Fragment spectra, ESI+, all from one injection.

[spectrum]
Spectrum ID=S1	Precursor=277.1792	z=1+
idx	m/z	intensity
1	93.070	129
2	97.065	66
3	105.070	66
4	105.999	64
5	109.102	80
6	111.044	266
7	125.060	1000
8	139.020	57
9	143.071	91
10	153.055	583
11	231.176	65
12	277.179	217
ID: Composition C17H25O3+; not identified further. (p = 0.98). Retention 5.9 min.
Assigned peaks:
- 277.179 C17H25O3+ precursor
- 153.055 C8H9O3+
- 143.071 C7H11O3+
- 125.060 C7H9O2+
- 111.044 C6H7O2+
- 109.102 C8H13+
- 105.070 C8H9+
- 97.065 C6H9O+
- 93.070 C7H9+

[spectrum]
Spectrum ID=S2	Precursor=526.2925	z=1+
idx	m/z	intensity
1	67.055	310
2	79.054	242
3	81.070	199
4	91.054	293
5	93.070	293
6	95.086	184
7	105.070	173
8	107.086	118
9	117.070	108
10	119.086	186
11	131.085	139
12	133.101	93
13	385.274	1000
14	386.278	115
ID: LPE 22:6, C27H44NO7P, [M+H]+; lysophosphatidylethanolamine by its class-specific fragments. Retention 5.9 min.
Assigned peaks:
- 385.274 C25H37O3+
- 133.101 C10H13+
- 131.085 C10H11+
- 119.086 C9H11+
- 117.070 C9H9+
- 107.086 C8H11+
- 105.070 C8H9+
- 95.086 C7H11+
- 93.070 C7H9+
- 91.054 C7H7+
- 81.070 C6H9+
- 79.054 C6H7+
- 67.055 C5H7+

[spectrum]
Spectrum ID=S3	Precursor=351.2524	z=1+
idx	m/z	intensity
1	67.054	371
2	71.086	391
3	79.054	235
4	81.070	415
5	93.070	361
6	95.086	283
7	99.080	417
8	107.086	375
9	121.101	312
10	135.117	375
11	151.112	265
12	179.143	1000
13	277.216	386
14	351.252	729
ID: Composition C21H35O4+; not identified further. (p = 1.00). Retention 6.0 min.
Assigned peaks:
- 351.252 C21H35O4+ precursor
- 277.216 C18H29O2+
- 179.143 C12H19O+
- 151.112 C10H15O+
- 135.117 C10H15+
- 121.101 C9H13+
- 107.086 C8H11+
- 99.080 C6H11O+
- 95.086 C7H11+
- 93.070 C7H9+
- 81.070 C6H9+
- 79.054 C6H7+
- 71.086 C5H11+
- 67.054 C5H7+

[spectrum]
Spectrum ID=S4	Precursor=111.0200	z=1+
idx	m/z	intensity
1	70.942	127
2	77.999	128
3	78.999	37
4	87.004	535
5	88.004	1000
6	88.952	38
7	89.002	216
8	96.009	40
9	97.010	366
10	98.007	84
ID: Unassigned. Retention 6.0 min.

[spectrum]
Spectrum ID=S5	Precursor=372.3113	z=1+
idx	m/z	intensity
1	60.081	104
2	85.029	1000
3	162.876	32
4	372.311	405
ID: Composition C21H42NO4+; not identified further. (p = 0.94). Retention 6.0 min.
Assigned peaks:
- 372.311 C21H42NO4+ precursor
- 85.029 C4H5O2+
- 60.081 C3H10N+

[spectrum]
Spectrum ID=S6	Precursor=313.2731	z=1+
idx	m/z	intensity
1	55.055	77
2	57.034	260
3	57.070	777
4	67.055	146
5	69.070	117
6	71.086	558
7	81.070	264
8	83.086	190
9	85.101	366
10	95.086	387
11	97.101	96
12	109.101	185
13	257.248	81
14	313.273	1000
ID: Composition C19H37O3+; not identified further. (p = 1.00). Retention 6.1 min.
Assigned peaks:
- 313.273 C19H37O3+ precursor
- 257.248 C16H33O2+
- 109.101 C8H13+
- 97.101 C7H13+
- 95.086 C7H11+
- 85.101 C6H13+
- 83.086 C6H11+
- 81.070 C6H9+
- 71.086 C5H11+
- 69.070 C5H9+
- 67.055 C5H7+
- 57.070 C4H9+
- 57.034 C3H5O+
- 55.055 C4H7+

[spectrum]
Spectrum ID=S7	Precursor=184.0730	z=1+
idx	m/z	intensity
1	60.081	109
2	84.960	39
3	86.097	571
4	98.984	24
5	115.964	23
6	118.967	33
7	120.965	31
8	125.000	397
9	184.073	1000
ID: Composition C5H15NO4P+; not identified further. (p = 1.00). Retention 6.1 min.
Assigned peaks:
- 184.073 C5H15NO4P+ precursor
- 125.000 C2H6O4P+
- 98.984 H4O4P+
- 86.097 C5H12N+
- 60.081 C3H10N+

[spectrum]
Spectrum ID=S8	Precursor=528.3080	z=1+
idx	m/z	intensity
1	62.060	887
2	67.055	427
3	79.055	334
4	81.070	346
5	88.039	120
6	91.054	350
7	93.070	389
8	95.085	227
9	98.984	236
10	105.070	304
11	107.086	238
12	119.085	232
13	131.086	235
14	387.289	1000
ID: Level 3: LPE 22:5 | C27H46NO7P | [M+H]+. The chain is known only by its carbons and double bonds. Retention 6.1 min.
Assigned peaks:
- 387.289 C25H39O3+
- 131.086 C10H11+
- 119.085 C9H11+
- 107.086 C8H11+
- 105.070 C8H9+
- 98.984 H4O4P+
- 95.085 C7H11+
- 93.070 C7H9+
- 91.054 C7H7+
- 88.039 C3H6NO2+
- 81.070 C6H9+
- 79.055 C6H7+
- 67.055 C5H7+
- 62.060 C2H8NO+

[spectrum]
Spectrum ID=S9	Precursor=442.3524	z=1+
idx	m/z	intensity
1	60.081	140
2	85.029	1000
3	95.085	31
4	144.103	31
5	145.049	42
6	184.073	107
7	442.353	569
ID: [M+H]+ of CAR 18:1;O, C25H47NO5 (rule-based lipid annotation). Retention 6.2 min.
Assigned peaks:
- 442.353 C25H48NO5+ precursor
- 184.073 C9H12O4+•
- 145.049 C6H9O4+
- 85.029 C4H5O2+
- 60.081 C3H10N+

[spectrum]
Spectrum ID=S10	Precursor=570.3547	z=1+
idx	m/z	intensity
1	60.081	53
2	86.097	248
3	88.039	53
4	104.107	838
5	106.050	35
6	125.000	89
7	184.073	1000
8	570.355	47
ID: [M+H]+ of LPC 22:5, C30H52NO7P (rule-based lipid annotation). Retention 6.2 min.
Assigned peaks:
- 570.355 C30H53NO7P+ precursor
- 184.073 C5H15NO4P+
- 125.000 C2H6O4P+
- 104.107 C5H14NO+
- 88.039 C3H6NO2+
- 86.097 C5H12N+
- 60.081 C3H10N+

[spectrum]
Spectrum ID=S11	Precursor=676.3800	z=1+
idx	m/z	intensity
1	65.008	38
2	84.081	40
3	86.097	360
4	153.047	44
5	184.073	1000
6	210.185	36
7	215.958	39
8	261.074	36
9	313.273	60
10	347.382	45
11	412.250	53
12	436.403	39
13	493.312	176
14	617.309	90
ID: Not annotated. Retention 6.2 min.

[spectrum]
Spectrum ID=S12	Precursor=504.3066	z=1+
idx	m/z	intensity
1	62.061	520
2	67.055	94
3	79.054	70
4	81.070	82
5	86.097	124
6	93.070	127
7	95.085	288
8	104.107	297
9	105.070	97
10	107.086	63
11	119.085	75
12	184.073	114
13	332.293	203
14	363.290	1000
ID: Composition C25H47NO7P+; not identified further. Likely class: Glycerophospholipids. (p = 1.00). Retention 6.2 min.
Assigned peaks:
- 363.290 C23H39O3+
- 332.293 C22H38NO+
- 184.073 C5H15NO4P+
- 119.085 C9H11+
- 107.086 C8H11+
- 105.070 C8H9+
- 104.107 C5H14NO+
- 95.085 C7H11+
- 93.070 C7H9+
- 86.097 C5H12N+
- 81.070 C6H9+
- 79.054 C6H7+
- 67.055 C5H7+
- 62.061 C2H8NO+

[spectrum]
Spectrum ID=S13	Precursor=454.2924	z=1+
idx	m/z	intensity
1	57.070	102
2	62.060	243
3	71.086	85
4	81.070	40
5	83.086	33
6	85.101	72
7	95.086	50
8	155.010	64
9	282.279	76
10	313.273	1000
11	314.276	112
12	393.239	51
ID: Lipid: LPE 16:0 (C21H44NO7P, [M+H]+). The spectrum gives chain length, not branching or attachment site. Retention 6.2 min.
Assigned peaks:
- 393.239 C19H38O6P+
- 313.273 C19H37O3+
- 282.279 C18H36NO+
- 155.010 C3H8O5P+
- 95.086 C7H11+
- 85.101 C6H13+
- 81.070 C6H9+
- 71.086 C5H11+
- 62.060 C2H8NO+
- 57.070 C4H9+

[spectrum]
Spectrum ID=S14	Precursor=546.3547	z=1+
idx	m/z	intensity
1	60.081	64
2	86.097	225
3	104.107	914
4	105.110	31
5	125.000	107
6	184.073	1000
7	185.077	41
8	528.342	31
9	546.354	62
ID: [M+H]+ of LPC 20:3, C28H52NO7P (rule-based lipid annotation). Retention 6.2 min.
Assigned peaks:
- 546.354 C28H53NO7P+ precursor
- 184.073 C5H15NO4P+
- 125.000 C2H6O4P+
- 104.107 C5H14NO+
- 86.097 C5H12N+
- 60.081 C3H10N+

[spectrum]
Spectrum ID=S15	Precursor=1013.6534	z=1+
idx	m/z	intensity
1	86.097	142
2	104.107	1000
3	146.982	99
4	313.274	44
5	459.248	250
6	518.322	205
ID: Composition C48H100N2NaO14P2+; not identified further. Likely class: Glycerophospholipids. (p = 0.99). Retention 6.2 min.
Assigned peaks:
- 518.322 C24H50NNaO7P+
- 146.982 C2H5NaO4P+
- 104.107 C5H14NO+
- 86.097 C5H12N+

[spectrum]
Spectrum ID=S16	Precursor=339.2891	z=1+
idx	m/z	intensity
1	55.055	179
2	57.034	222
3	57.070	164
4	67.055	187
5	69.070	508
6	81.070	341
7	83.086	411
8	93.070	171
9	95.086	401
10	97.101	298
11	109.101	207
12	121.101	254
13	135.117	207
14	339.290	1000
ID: C21H39O3+; most likely C21H40O4 as [M+H-H2O]+. No structure assigned. Likely class: Glycerolipids. (p = 0.98). Retention 6.2 min.
Assigned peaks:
- 339.290 C21H39O3+ precursor
- 135.117 C10H15+
- 121.101 C9H13+
- 109.101 C8H13+
- 97.101 C7H13+
- 95.086 C7H11+
- 93.070 C7H9+
- 83.086 C6H11+
- 81.070 C6H9+
- 69.070 C5H9+
- 67.055 C5H7+
- 57.070 C4H9+
- 57.034 C3H5O+
- 55.055 C4H7+

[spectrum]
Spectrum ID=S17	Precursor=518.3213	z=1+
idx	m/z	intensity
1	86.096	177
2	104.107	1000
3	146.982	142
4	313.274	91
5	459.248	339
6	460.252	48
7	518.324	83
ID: Lipid LPC 16:0 (C24H50NO7P, [M+Na]+), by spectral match. The spectrum gives chain length, not branching or attachment site. Retention 6.3 min.
Assigned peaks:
- 518.324 C24H50NNaO7P+ precursor
- 459.248 C21H41NaO7P+
- 313.274 C19H37O3+
- 146.982 C2H5NaO4P+
- 104.107 C5H14NO+
- 86.096 C5H12N+

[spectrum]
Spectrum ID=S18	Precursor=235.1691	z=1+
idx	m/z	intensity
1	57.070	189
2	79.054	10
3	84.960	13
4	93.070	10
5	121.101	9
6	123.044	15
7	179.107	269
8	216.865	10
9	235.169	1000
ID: Composition C15H23O2+; not identified further. (p = 1.00). Retention 6.3 min.
Assigned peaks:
- 235.169 C15H23O2+ precursor
- 179.107 C11H15O2+
- 123.044 C7H7O2+
- 57.070 C4H9+

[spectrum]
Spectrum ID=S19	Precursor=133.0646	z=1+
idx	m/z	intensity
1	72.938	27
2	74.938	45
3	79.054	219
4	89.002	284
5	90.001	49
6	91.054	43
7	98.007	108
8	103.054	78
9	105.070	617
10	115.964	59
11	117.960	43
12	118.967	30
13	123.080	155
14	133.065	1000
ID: Composition C9H9O+; not identified further. Possibly formed in the source. (p = 1.00). Retention 6.3 min.
Assigned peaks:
- 133.065 C9H9O+ precursor
- 105.070 C8H9+
- 103.054 C8H7+
- 91.054 C7H7+
- 79.054 C6H7+

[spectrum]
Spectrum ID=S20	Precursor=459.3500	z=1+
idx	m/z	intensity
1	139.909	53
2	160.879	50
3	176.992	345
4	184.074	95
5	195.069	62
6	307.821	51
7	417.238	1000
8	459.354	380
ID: No confident match or formula. Retention 6.3 min.

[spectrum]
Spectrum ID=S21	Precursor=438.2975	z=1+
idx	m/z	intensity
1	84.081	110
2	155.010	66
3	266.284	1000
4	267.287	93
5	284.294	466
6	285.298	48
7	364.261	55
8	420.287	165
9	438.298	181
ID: [M+H]+ of LPE O-16:1, C21H44NO6P; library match, given at the level the spectrum supports. Double-bond position and branching are not determined. Retention 6.4 min.
Assigned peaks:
- 438.298 C21H45NO6P+ precursor
- 420.287 C21H43NO5P+
- 364.261 C18H39NO4P+
- 284.294 C18H38NO+
- 266.284 C18H36N+
- 155.010 C3H8O5P+
- 84.081 C5H10N+

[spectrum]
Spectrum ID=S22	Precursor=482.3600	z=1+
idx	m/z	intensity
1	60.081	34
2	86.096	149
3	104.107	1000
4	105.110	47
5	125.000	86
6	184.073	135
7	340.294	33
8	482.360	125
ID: C24H52NO6P, seen as [M+H]+: LPC O-16:0. Branching and the place of the chain on the backbone are not determined. Retention 6.4 min.
Assigned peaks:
- 482.360 C24H53NO6P+ precursor
- 184.073 C5H15NO4P+
- 125.000 C2H6O4P+
- 104.107 C5H14NO+
- 86.096 C5H12N+
- 60.081 C3H10N+

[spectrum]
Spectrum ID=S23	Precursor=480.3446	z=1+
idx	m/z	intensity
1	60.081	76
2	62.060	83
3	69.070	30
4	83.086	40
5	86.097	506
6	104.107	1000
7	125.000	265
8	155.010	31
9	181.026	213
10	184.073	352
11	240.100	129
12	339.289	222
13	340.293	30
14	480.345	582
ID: C24H51NO6P+; most likely C24H50NO6P as [M+H]+. No structure assigned. Likely class: Glycerophospholipids. (p = 0.94). Retention 6.4 min.
Assigned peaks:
- 480.345 C24H51NO6P+ precursor
- 339.289 C21H39O3+
- 240.100 C8H19NO5P+
- 184.073 C5H15NO4P+
- 181.026 C5H10O5P+
- 125.000 C2H6O4P+
- 104.107 C5H14NO+
- 86.097 C5H12N+
- 62.060 C2H8NO+
- 60.081 C3H10N+

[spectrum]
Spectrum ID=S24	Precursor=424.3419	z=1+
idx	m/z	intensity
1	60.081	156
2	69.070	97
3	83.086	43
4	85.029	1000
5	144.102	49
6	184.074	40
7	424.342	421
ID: Composition C25H46NO4+; not identified further. (p = 1.00). Retention 6.4 min.
Assigned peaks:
- 424.342 C25H46NO4+ precursor
- 144.102 C7H14NO2+
- 85.029 C4H5O2+
- 83.086 C6H11+
- 69.070 C5H9+
- 60.081 C3H10N+

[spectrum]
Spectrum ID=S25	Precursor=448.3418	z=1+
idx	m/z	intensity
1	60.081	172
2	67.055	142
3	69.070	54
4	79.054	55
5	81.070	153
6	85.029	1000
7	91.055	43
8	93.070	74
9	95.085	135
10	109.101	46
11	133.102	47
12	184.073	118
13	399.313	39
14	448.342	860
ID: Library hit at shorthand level: CAR 20:4 | C27H45NO4 | [M+H]+. The chain is known only by its carbons and double bonds. Retention 6.4 min.
Assigned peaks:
- 448.342 C27H46NO4+ precursor
- 133.102 C10H13+
- 109.101 C8H13+
- 95.085 C7H11+
- 93.070 C7H9+
- 91.055 C7H7+
- 85.029 C4H5O2+
- 81.070 C6H9+
- 79.054 C6H7+
- 69.070 C5H9+
- 67.055 C5H7+
- 60.081 C3H10N+

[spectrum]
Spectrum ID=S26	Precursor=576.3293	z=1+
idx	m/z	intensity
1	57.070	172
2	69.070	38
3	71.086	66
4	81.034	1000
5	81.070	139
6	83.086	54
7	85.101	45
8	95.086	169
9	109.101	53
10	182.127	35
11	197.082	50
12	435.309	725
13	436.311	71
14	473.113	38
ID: Composition C28H51NO9P+; not identified further. (p = 0.90). Retention 6.5 min.
Assigned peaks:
- 435.309 C26H43O5+
- 197.082 C10H13O4+
- 109.101 C8H13+
- 95.086 C7H11+
- 85.101 C6H13+
- 83.086 C6H11+
- 81.070 C6H9+
- 81.034 C5H5O+
- 71.086 C5H11+
- 57.070 C4H9+

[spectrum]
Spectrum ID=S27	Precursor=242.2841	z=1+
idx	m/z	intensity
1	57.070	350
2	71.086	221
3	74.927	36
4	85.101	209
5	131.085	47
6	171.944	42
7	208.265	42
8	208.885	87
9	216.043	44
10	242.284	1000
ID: Composition C16H36N+; not identified further. (p = 1.00). Retention 6.5 min.
Assigned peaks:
- 242.284 C16H36N+ precursor
- 85.101 C6H13+
- 71.086 C5H11+
- 57.070 C4H9+

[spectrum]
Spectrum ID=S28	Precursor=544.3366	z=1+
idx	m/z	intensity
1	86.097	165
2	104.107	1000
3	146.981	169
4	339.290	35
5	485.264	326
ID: LPC 18:1, C26H52NO7P, [M+Na]+ (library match). The chain is known only by its carbons and double bonds. Retention 6.5 min.
Assigned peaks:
- 485.264 C23H43NaO7P+
- 339.290 C21H39O3+
- 146.981 C2H5NaO4P+
- 104.107 C5H14NO+
- 86.097 C5H12N+

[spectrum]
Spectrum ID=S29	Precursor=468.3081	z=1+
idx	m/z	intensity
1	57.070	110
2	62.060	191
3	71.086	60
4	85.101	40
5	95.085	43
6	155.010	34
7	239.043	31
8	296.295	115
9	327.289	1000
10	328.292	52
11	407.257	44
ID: Lipid: LPE 17:0 (C22H46NO7P, [M+H]+). The spectrum gives chain length, not branching or attachment site. Retention 6.5 min.
Assigned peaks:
- 407.257 C20H40O6P+
- 327.289 C20H39O3+
- 296.295 C19H38NO+
- 95.085 C7H11+
- 71.086 C5H11+
- 62.060 C2H8NO+
- 57.070 C4H9+

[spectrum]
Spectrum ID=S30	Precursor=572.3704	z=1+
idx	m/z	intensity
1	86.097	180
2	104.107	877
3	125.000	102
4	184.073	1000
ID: Lipid: LPC 22:4 (C30H54NO7P, [M+H]+). Retention 6.5 min.
Assigned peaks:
- 184.073 C5H15NO4P+
- 125.000 C2H6O4P+
- 104.107 C5H14NO+
- 86.097 C5H12N+

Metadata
Organism: Mus musculus
Acquired on: Q Exactive
Preparation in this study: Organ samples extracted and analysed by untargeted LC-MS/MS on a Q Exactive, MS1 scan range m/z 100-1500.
Run details: material: heart; sex: female
Data set: ABX 3D Mouse Plates 22-28
